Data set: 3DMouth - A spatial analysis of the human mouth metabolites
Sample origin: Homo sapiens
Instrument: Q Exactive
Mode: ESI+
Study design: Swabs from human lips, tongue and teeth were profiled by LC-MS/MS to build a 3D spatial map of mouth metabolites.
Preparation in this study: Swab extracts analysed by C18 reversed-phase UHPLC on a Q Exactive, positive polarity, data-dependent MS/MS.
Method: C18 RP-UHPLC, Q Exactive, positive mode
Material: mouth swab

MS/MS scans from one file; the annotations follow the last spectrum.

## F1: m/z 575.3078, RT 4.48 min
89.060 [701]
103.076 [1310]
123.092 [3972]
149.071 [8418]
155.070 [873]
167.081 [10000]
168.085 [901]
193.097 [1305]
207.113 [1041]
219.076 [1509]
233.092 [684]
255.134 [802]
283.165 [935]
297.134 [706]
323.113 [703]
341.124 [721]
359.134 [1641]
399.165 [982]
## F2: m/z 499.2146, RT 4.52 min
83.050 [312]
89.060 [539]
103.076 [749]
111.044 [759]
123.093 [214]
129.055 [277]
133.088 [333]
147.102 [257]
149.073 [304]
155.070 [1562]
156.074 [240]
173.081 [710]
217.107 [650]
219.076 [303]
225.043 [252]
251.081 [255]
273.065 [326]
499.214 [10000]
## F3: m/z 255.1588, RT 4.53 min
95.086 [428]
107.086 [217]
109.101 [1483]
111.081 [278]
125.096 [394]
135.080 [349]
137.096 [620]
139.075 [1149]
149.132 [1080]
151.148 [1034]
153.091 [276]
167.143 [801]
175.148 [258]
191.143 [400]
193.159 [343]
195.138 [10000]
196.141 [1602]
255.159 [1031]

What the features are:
F1 (575.3078): Likely formula C29H42N4O8 ([M+H]+, ion C29H43N4O8+).
F2 (499.2146): Likely formula C22H36O11 ([M+Na]+, ion C22H36NaO11+). This ion alone may not settle the call.
F3 (255.1588): Composition C14H23O4+; not identified further.
